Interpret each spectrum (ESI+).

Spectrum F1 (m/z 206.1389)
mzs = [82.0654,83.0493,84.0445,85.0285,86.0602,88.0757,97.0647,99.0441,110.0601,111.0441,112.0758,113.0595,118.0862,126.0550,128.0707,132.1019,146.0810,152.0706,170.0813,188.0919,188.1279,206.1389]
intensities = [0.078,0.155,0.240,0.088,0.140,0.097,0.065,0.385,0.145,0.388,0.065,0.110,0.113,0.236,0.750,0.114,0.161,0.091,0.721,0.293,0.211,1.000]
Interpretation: Composition C9H20NO4+; not identified further. Estimated probability 1.00. Elutes at 0.8 min.
Assigned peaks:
- 82.0654: C5H8N+
- 83.0493: C5H7O+
- 84.0445: C4H6NO+
- 85.0285: C4H5O2+
- 86.0602: C4H8NO+
- 88.0757: C4H10NO+
- 97.0647: C6H9O+
- 99.0441: C5H7O2+
- 110.0601: C6H8NO+ (C3H12O3 lost)
- 111.0441: C6H7O2+ (C3H13NO2 lost)
- 112.0758: C6H10NO+ (C3H10O3 lost)
- 113.0595: C6H9O2+ (C3H11NO2 lost)
- 118.0862: C5H12NO2+ (C4H8O2 lost)
- 126.0550: C6H8NO2+ (C3H12O2 lost)
- 128.0707: C6H10NO2+ (C3H10O2 lost)
- 132.1019: C6H14NO2+ (C3H6O2 lost)
- 146.0810: C6H12NO3+ (C3H8O lost)
- 188.1279: C9H18NO3+ (H2O lost)
- 206.1389: precursor

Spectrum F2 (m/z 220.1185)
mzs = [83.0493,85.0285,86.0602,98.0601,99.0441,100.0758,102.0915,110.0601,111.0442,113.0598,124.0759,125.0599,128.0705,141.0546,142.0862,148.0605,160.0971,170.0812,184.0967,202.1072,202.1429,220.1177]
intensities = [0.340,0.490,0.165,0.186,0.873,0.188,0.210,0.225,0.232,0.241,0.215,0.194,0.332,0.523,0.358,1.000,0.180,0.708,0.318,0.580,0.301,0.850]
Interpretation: Ion C9H18NO5+, likely [M+H]+ of C9H17NO5; structure open. Estimated probability 0.85. Elutes at 0.9 min.
Assigned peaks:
- 83.0493: C5H7O+
- 85.0285: C4H5O2+
- 86.0602: C4H8NO+
- 98.0601: C5H8NO+
- 99.0441: C5H7O2+
- 100.0758: C5H10NO+
- 102.0915: C5H12NO+
- 110.0601: C6H8NO+
- 111.0442: C6H7O2+
- 113.0598: C6H9O2+
- 124.0759: C7H10NO+ (C2H8O4 lost)
- 125.0599: C7H9O2+ (C2H9NO3 lost)
- 128.0705: C6H10NO2+ (C3H8O3 lost)
- 141.0546: C7H9O3+ (C2H9NO2 lost)
- 142.0862: C7H12NO2+ (C2H6O3 lost)
- 148.0605: C5H10NO4+ (C4H8O lost)
- 160.0971: C7H14NO3+ (C2H4O2 lost)
- 170.0812: C8H12NO3+ (CH6O2 lost)
- 184.0967: C9H14NO3+ (2 H2O lost)
- 202.1072: C9H16NO4+ (H2O lost)
- 220.1177: precursor

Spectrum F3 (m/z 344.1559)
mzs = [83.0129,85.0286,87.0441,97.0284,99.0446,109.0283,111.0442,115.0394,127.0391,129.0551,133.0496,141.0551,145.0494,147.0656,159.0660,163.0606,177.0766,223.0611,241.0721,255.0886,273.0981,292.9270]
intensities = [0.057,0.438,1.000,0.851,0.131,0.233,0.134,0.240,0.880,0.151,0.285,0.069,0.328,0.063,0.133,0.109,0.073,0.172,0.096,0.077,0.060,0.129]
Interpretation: Ion C12H26NO10+, likely [M+NH4]+ of C12H22O10; structure open. Likely class: Organooxygen compounds. Estimated probability 0.99. Elutes at 0.9 min.
Assigned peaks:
- 83.0129: C4H3O2+
- 85.0286: C4H5O2+
- 87.0441: C4H7O2+
- 97.0284: C5H5O2+
- 99.0446: C5H7O2+
- 109.0283: C6H5O2+
- 111.0442: C6H7O2+
- 115.0394: C5H7O3+
- 127.0391: C6H7O3+
- 129.0551: C6H9O3+
- 133.0496: C5H9O4+
- 141.0551: C7H9O3+
- 145.0494: C6H9O4+
- 147.0656: C6H11O4+
- 159.0660: C7H11O4+
- 163.0606: C6H11O5+
- 177.0766: C7H13O5+

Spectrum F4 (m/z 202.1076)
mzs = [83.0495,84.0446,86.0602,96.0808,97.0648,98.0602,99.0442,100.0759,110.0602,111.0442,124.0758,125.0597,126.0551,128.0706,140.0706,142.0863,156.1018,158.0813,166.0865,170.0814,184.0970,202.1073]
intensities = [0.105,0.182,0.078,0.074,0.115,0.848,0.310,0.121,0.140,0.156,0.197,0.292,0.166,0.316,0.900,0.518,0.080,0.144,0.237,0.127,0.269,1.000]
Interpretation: Composition C9H16NO4+; not identified further. Estimated probability 1.00. Elutes at 0.9 min.
Assigned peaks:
- 83.0495: C5H7O+
- 84.0446: C4H6NO+
- 86.0602: C4H8NO+
- 96.0808: C6H10N+
- 97.0648: C6H9O+
- 98.0602: C5H8NO+
- 99.0442: C5H7O2+
- 100.0759: C5H10NO+
- 110.0602: C6H8NO+ (C3H8O3 lost)
- 111.0442: C6H7O2+ (C3H9NO2 lost)
- 124.0758: C7H10NO+ (C2H6O3 lost)
- 125.0597: C7H9O2+ (C2H7NO2 lost)
- 126.0551: C6H8NO2+ (C3H8O2 lost)
- 128.0706: C6H10NO2+ (C3H6O2 lost)
- 140.0706: C7H10NO2+ (C2H6O2 lost)
- 142.0863: C7H12NO2+ (C2H4O2 lost)
- 156.1018: C8H14NO2+ (CH2O2 lost)
- 158.0813: C7H12NO3+ (C2H4O lost)
- 166.0865: C9H12NO2+ (2 H2O lost)
- 170.0814: C8H12NO3+ (CH4O lost)
- 184.0970: C9H14NO3+ (H2O lost)
- 202.1073: precursor

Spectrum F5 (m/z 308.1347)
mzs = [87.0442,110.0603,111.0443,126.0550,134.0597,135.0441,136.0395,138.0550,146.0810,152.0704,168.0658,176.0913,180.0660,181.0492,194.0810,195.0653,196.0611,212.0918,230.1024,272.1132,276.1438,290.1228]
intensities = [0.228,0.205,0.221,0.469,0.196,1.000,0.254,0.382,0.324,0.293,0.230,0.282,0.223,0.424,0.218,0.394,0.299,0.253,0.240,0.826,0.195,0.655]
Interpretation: Ion C12H22NO8+, likely [M+H]+ of C12H21NO8; structure open. Likely class: Organooxygen compounds. Estimated probability 0.96. Elutes at 0.9 min.
Assigned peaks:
- 87.0442: C4H7O2+
- 110.0603: C6H8NO+
- 111.0443: C6H7O2+
- 126.0550: C6H8NO2+
- 134.0597: C8H8NO+
- 135.0441: C8H7O2+
- 136.0395: C7H6NO2+
- 138.0550: C7H8NO2+
- 146.0810: C6H12NO3+
- 152.0704: C8H10NO2+
- 168.0658: C8H10NO3+
- 176.0913: C7H14NO4+
- 180.0660: C9H10NO3+
- 181.0492: C9H9O4+
- 194.0810: C10H12NO3+
- 195.0653: C10H11O4+
- 196.0611: C9H10NO4+
- 212.0918: C10H14NO4+ (C2H8O4 lost)
- 230.1024: C10H16NO5+ (C2H6O3 lost)
- 272.1132: C12H18NO6+ (2 H2O lost)
- 290.1228: C12H20NO7+ (H2O lost)

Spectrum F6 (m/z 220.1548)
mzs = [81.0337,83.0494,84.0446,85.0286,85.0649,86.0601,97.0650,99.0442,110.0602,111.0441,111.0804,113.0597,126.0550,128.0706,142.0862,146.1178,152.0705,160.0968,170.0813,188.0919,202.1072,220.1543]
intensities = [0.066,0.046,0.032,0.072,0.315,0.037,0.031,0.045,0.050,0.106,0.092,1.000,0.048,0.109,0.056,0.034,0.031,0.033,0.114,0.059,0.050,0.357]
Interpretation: Composition C10H22NO4+; not identified further. Estimated probability 0.97. Elutes at 1.0 min.
Assigned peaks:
- 81.0337: C5H5O+
- 83.0494: C5H7O+
- 85.0286: C4H5O2+
- 85.0649: C5H9O+
- 99.0442: C5H7O2+
- 111.0441: C6H7O2+
- 111.0804: C7H11O+
- 113.0597: C6H9O2+
- 220.1543: precursor

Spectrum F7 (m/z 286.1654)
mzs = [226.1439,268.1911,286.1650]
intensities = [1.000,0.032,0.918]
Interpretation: Composition C14H24NO5+; not identified further. Estimated probability 0.99. Elutes at 1.0 min.
Assigned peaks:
- 226.1439: C12H20NO3+ (C2H4O2 lost)
- 286.1650: precursor

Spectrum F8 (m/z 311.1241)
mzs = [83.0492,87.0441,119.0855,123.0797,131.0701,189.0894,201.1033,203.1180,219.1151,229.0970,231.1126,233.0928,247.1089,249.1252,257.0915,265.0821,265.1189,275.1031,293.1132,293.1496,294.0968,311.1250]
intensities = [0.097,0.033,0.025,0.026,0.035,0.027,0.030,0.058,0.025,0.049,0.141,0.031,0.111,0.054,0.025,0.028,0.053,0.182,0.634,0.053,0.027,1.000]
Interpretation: Ion C14H19N2O6+, likely [M+H]+ of C14H18N2O6; structure open. Estimated probability 0.90. Elutes at 1.1 min.
Assigned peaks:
- 83.0492: C5H7O+
- 87.0441: C4H7O2+
- 123.0797: C8H11O+
- 131.0701: C6H11O3+
- 201.1033: C12H13N2O+
- 203.1180: C12H15N2O+
- 229.0970: C13H13N2O2+ (CH6O4 lost)
- 231.1126: C13H15N2O2+ (CH4O4 lost)
- 233.0928: C12H13N2O3+ (C2H6O3 lost)
- 257.0915: C14H13N2O3+ (3 H2O lost)
- 265.0821: C12H13N2O5+ (C2H6O lost)
- 265.1189: C13H17N2O4+ (CH2O2 lost)
- 275.1031: C14H15N2O4+ (2 H2O lost)
- 293.1132: C14H17N2O5+ (H2O lost)
- 294.0968: C14H16NO6+ (NH3 lost)
- 311.1250: precursor
Chance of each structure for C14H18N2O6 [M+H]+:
- O=C(O)CCCNC1=CC(=O)C(NCCCC(=O)O)=CC1=O, p=14%
- O=C(O)CCCCNC=CC1=CC(C(=O)O)=NC(C(=O)O)C1 (in silico), p=6%
- not listed, p=80%

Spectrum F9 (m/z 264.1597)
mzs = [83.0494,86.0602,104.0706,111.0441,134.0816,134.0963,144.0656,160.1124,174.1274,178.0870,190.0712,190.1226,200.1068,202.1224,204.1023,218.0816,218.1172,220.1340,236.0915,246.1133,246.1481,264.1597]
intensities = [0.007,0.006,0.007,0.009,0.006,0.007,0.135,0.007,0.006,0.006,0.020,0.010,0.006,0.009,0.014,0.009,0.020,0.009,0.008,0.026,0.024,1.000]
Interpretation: Composition C15H22NO3+; not identified further. Estimated probability 0.94. Elutes at 1.2 min.
Assigned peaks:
- 83.0494: C5H7O+
- 86.0602: C4H8NO+
- 104.0706: C4H10NO2+
- 111.0441: C6H7O2+
- 134.0816: C5H12NO3+
- 134.0963: C9H12N+
- 144.0656: C6H10NO3+
- 160.1124: C11H14N+
- 174.1274: C12H16N+ (C3H6O3 lost)
- 178.0870: C10H12NO2+ (C5H10O lost)
- 190.1226: C12H16NO+ (C3H6O2 lost)
- 200.1068: C13H14NO+ (C2H8O2 lost)
- 202.1224: C13H16NO+ (C2H6O2 lost)
- 204.1023: C12H14NO2+ (C3H8O lost)
- 218.1172: C13H16NO2+ (C2H6O lost)
- 220.1340: C13H18NO2+ (C2H4O lost)
- 246.1481: C15H20NO2+ (H2O lost)
- 264.1597: precursor

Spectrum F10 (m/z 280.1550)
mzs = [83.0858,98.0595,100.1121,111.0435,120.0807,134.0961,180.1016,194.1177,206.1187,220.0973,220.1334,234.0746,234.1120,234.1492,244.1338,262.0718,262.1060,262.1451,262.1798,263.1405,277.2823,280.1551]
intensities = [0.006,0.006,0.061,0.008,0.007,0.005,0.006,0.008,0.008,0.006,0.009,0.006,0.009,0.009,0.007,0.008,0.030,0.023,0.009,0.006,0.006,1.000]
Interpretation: Composition C15H22NO4+; not identified further. Estimated probability 0.99. Elutes at 1.3 min.
Assigned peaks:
- 83.0858: C6H11+
- 98.0595: C5H8NO+
- 100.1121: C6H14N+
- 111.0435: C6H7O2+
- 120.0807: C8H10N+
- 134.0961: C9H12N+
- 180.1016: C10H14NO2+
- 194.1177: C11H16NO2+ (C4H6O2 lost)
- 220.0973: C12H14NO3+ (C3H8O lost)
- 220.1334: C13H18NO2+ (C2H4O2 lost)
- 234.1120: C13H16NO3+ (C2H6O lost)
- 234.1492: C14H20NO2+ (CH2O2 lost)
- 244.1338: C15H18NO2+ (2 H2O lost)
- 280.1551: precursor

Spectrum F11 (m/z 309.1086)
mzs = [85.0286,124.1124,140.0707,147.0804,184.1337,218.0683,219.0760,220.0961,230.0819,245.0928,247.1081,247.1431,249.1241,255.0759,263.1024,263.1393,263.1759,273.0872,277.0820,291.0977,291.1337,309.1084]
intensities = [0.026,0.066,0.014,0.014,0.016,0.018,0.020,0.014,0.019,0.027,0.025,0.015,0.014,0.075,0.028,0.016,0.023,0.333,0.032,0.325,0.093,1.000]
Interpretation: Ion C14H17N2O6+, likely [M+H]+ of C14H16N2O6; structure open. Estimated probability 0.85. Elutes at 1.4 min.
Assigned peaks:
- 85.0286: C4H5O2+
- 124.1124: C8H14N+
- 140.0707: C7H10NO2+
- 147.0804: C10H11O+
- 219.0760: C11H11N2O3+ (C3H6O3 lost)
- 220.0961: C12H14NO3+ (C2H3NO3 lost)
- 230.0819: C13H12NO3+ (CH5NO3 lost)
- 245.0928: C13H13N2O3+ (CH2O2 + H2O lost)
- 247.1081: C13H15N2O3+ (CH2O3 lost)
- 255.0759: C14H11N2O3+ (3 H2O lost)
- 263.1024: C13H15N2O4+ (CH2O2 lost)
- 273.0872: C14H13N2O4+ (2 H2O lost)
- 277.0820: C13H13N2O5+ (CH4O lost)
- 291.0977: C14H15N2O5+ (H2O lost)
- 309.1084: precursor

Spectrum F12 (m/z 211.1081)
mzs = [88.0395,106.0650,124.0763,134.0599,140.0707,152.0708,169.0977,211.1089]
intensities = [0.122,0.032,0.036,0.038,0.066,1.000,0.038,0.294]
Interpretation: Ion C10H15N2O3+, likely [M+H]+ of C10H14N2O3; structure open. Estimated probability 0.85. Elutes at 1.5 min.
Assigned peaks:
- 88.0395: C3H6NO2+
- 140.0707: C7H10NO2+ (C3H5NO lost)
- 152.0708: C8H10NO2+ (C2H5NO lost)
- 211.1089: precursor

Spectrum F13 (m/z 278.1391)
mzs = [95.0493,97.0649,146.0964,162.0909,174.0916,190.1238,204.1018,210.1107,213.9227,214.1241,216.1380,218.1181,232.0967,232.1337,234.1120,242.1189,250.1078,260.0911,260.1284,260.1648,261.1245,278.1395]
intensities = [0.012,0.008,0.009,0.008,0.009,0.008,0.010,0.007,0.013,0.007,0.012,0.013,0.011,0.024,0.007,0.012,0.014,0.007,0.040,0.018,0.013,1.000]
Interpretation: Composition C15H20NO4+; not identified further. Estimated probability 1.00. Elutes at 1.6 min.
Assigned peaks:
- 95.0493: C6H7O+
- 97.0649: C6H9O+
- 146.0964: C10H12N+
- 162.0909: C10H12NO+
- 174.0916: C11H12NO+
- 204.1018: C12H14NO2+ (C3H6O2 lost)
- 216.1380: C14H18NO+ (CH2O3 lost)
- 218.1181: C13H16NO2+ (C2H4O2 lost)
- 232.0967: C13H14NO3+ (C2H6O lost)
- 232.1337: C14H18NO2+ (CH2O2 lost)
- 234.1120: C13H16NO3+ (C2H4O lost)
- 250.1078: C13H16NO4+ (C2H4 lost)
- 260.1284: C15H18NO3+ (H2O lost)
- 278.1395: precursor

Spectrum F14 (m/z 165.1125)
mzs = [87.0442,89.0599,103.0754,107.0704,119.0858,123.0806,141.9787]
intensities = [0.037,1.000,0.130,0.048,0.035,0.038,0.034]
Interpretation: Ion C7H17O4+, likely [M+H]+ of C7H16O4; structure open. Likely class: Organooxygen compounds. Estimated probability 0.99. Elutes at 1.8 min.
Assigned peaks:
- 89.0599: C4H9O2+ (C3H8O2 lost)
- 103.0754: C5H11O2+ (C2H6O2 lost)
- 107.0704: C4H11O3+ (C3H6O lost)

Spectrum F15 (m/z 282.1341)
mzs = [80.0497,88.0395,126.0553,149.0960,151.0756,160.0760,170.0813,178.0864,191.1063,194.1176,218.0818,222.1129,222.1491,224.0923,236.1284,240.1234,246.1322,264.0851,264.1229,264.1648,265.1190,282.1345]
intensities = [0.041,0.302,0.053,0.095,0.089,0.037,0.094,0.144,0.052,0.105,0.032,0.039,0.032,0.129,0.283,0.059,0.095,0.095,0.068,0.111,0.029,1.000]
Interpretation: Ion C14H20NO5+, likely [M+H]+ of C14H19NO5; structure open. Estimated probability 0.91. Elutes at 2.0 min.
Assigned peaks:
- 80.0497: C5H6N+
- 88.0395: C3H6NO2+
- 126.0553: C6H8NO2+
- 149.0960: C10H13O+
- 151.0756: C9H11O2+
- 160.0760: C10H10NO+
- 170.0813: C8H12NO3+
- 178.0864: C10H12NO2+
- 191.1063: C12H15O2+ (C2H5NO3 lost)
- 194.1176: C11H16NO2+ (C3H4O3 lost)
- 218.0818: C12H12NO3+ (C2H8O2 lost)
- 222.1129: C12H16NO3+ (C2H4O2 lost)
- 224.0923: C11H14NO4+ (C3H6O lost)
- 236.1284: C13H18NO3+ (CH2O2 lost)
- 240.1234: C12H18NO4+ (C2H2O lost)
- 264.1229: C14H18NO4+ (H2O lost)
- 282.1345: precursor

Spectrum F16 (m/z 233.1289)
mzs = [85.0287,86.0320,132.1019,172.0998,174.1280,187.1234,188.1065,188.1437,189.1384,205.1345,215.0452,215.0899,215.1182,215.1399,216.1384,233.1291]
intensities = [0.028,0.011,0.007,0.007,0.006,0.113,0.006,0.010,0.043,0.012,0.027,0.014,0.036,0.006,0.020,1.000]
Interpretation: Composition C13H17N2O2+; not identified further. Estimated probability 1.00. Elutes at 2.0 min.
Assigned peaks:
- 85.0287: C4H5O2+
- 174.1280: C12H16N+ (CHNO2 lost)
- 187.1234: C12H15N2+ (CH2O2 lost)
- 188.1065: C12H14NO+ (CH3NO lost)
- 189.1384: C12H17N2+ (CO2 lost)
- 205.1345: C12H17N2O+ (CO lost)
- 215.1182: C13H15N2O+ (H2O lost)
- 233.1291: precursor

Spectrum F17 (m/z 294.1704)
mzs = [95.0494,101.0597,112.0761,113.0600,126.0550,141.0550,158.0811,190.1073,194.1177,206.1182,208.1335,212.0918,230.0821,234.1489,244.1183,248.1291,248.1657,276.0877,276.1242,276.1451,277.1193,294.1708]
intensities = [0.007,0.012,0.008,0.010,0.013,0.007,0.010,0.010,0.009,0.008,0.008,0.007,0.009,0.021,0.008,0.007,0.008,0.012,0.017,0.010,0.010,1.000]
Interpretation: Composition C16H24NO4+; not identified further. Estimated probability 0.96. Elutes at 2.1 min.
Assigned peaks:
- 95.0494: C6H7O+
- 101.0597: C5H9O2+
- 112.0761: C6H10NO+
- 113.0600: C6H9O2+
- 126.0550: C6H8NO2+
- 141.0550: C7H9O3+
- 158.0811: C7H12NO3+
- 190.1073: C8H16NO4+
- 194.1177: C11H16NO2+
- 206.1182: C12H16NO2+ (C4H8O2 lost)
- 208.1335: C12H18NO2+ (C4H6O2 lost)
- 212.0918: C10H14NO4+ (C6H10 lost)
- 234.1489: C14H20NO2+ (C2H4O2 lost)
- 248.1291: C14H18NO3+ (C2H6O lost)
- 294.1708: precursor

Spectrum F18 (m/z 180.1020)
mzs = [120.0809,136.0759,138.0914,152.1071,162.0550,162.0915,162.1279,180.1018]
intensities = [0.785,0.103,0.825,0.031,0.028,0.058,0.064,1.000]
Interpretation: Composition C10H14NO2+; not identified further. Estimated probability 1.00. Elutes at 2.4 min.
Assigned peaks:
- 120.0809: C8H10N+ (C2H4O2 lost)
- 136.0759: C8H10NO+ (C2H4O lost)
- 138.0914: C8H12NO+ (C2H2O lost)
- 162.0915: C10H12NO+ (H2O lost)
- 180.1018: precursor

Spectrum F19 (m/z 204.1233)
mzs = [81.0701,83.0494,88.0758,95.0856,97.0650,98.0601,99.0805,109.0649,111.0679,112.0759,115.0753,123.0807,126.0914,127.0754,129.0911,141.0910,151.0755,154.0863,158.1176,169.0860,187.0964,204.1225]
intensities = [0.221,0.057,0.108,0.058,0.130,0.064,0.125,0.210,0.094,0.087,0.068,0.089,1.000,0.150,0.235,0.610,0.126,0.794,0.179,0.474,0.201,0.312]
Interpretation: Composition C9H18NO4+; not identified further. Estimated probability 1.00. Elutes at 2.4 min.
Assigned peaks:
- 81.0701: C6H9+
- 83.0494: C5H7O+
- 95.0856: C7H11+
- 97.0650: C6H9O+
- 99.0805: C6H11O+
- 109.0649: C7H9O+ (C2H9NO3 lost)
- 115.0753: C6H11O2+ (C3H7NO2 lost)
- 123.0807: C8H11O+ (CH7NO3 lost)
- 127.0754: C7H11O2+ (C2H7NO2 lost)
- 129.0911: C7H13O2+ (C2H5NO2 lost)
- 141.0910: C8H13O2+ (CH5NO2 lost)
- 151.0755: C9H11O2+ (2 H2O + NH3 lost)
- 154.0863: C8H12NO2+ (CH6O2 lost)
- 158.1176: C8H16NO2+ (CH2O2 lost)
- 169.0860: C9H13O3+ (H2O + NH3 lost)
- 187.0964: C9H15O4+ (NH3 lost)
- 204.1225: precursor

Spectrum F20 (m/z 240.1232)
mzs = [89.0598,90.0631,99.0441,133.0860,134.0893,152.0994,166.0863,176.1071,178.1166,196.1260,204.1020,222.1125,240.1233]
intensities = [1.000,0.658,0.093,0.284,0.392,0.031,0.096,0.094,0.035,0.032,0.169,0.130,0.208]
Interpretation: Ion C12H18NO4+, likely [M+H]+ of C12H17NO4; structure open. Estimated probability 0.95. Elutes at 2.5 min.
Assigned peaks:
- 89.0598: C4H9O2+
- 99.0441: C5H7O2+
- 133.0860: C6H13O3+
- 166.0863: C9H12NO2+ (C3H6O2 lost)
- 176.1071: C11H14NO+ (CH2O2 + H2O lost)
- 204.1020: C12H14NO2+ (2 H2O lost)
- 222.1125: C12H16NO3+ (H2O lost)
- 240.1233: precursor

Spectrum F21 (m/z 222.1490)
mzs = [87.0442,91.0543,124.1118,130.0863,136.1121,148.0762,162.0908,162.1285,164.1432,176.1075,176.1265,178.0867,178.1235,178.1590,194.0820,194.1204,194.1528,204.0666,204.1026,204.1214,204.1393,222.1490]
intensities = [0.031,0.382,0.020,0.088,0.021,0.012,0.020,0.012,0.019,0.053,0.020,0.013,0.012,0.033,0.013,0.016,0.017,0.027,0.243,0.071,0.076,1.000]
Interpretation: Composition C13H20NO2+; not identified further. Estimated probability 1.00. Elutes at 2.5 min.
Assigned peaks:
- 87.0442: C4H7O2+
- 91.0543: C7H7+
- 124.1118: C8H14N+ (C5H6O2 lost)
- 130.0863: C6H12NO2+ (C7H8 lost)
- 136.1121: C9H14N+ (C4H6O2 lost)
- 162.0908: C10H12NO+ (C3H8O lost)
- 164.1432: C11H18N+ (C2H2O2 lost)
- 176.1075: C11H14NO+ (C2H6O lost)
- 178.1590: C12H20N+ (CO2 lost)
- 204.1393: C13H18NO+ (H2O lost)
- 222.1490: precursor

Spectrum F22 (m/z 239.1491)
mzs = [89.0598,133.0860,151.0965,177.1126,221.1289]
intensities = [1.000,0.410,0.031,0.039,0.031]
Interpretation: Composition C10H23O6+; not identified further. Likely class: Organooxygen compounds. May be an in-source fragment. Estimated probability 1.00. Elutes at 2.5 min.
Assigned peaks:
- 89.0598: C4H9O2+
- 133.0860: C6H13O3+

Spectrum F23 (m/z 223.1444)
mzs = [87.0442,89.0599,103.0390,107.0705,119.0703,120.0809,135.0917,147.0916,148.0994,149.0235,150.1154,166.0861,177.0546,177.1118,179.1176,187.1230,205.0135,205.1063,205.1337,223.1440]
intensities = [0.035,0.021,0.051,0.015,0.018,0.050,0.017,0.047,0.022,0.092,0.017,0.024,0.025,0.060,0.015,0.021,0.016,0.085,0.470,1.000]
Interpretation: Composition C12H19N2O2+; not identified further. Estimated probability 0.91. Elutes at 2.6 min.
Assigned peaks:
- 87.0442: C4H7O2+
- 120.0809: C8H10N+
- 147.0916: C9H11N2+ (C3H8O2 lost)
- 166.0861: C9H12NO2+ (C3H7N lost)
- 187.1230: C12H15N2+ (2 H2O lost)
- 205.1337: C12H17N2O+ (H2O lost)
- 223.1440: precursor

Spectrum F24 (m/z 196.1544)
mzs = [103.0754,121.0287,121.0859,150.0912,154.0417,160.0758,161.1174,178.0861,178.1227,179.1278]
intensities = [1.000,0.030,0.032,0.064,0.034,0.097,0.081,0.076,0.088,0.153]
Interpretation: Ion C8H22NO4+, likely [M+NH4]+ of C8H18O4; structure open. Likely class: Organooxygen compounds. Estimated probability 0.96. Elutes at 2.7 min.
Assigned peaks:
- 103.0754: C5H11O2+ (C3H11NO2 lost)
- 161.1174: C8H17O3+ (H2O + NH3 lost)
- 179.1278: C8H19O4+ (NH3 lost)
Chance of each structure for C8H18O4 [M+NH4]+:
- 2-(2-(2-ethoxyethoxy)ethoxy)ethanol, COCCOCCOCCOC, p=8%
- 3-[3-(2-hydroxyethoxy)propoxy]propan-1-ol, OCCCOCCCOCCO, p=3%
- 1-[1-(2-hydroxyethoxy)propan-2-yloxy]propan-2-ol, CC(O)COC(C)COCCO (in silico), p=3%
- not listed, p=86%

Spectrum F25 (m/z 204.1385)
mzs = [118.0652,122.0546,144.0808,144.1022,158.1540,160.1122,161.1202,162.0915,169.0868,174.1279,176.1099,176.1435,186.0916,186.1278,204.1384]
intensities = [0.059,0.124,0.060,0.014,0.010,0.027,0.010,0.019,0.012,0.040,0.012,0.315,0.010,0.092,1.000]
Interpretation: Composition C13H18NO+; not identified further. Estimated probability 0.94. Elutes at 2.7 min.
Assigned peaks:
- 118.0652: C8H8N+ (C5H10O lost)
- 144.0808: C10H10N+ (C3H8O lost)
- 160.1122: C11H14N+ (C2H4O lost)
- 162.0915: C10H12NO+ (C3H6 lost)
- 174.1279: C12H16N+ (CH2O lost)
- 176.1435: C12H18N+ (CO lost)
- 186.1278: C13H16N+ (H2O lost)
- 204.1384: precursor

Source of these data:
Source given for the study: environmental samples
Mass spectrometer: Q Exactive
Preparation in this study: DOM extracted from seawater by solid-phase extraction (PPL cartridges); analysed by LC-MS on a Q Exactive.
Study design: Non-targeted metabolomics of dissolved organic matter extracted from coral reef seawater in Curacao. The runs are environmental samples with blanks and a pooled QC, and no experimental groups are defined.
Run details: setting: coral reef; extract: solid-phase extraction (PPL); method: Q Exactive LC-MS; material: coral reef seawater dissolved organic matter
Dataset: DOM - Curacao Coral Reef
Accession: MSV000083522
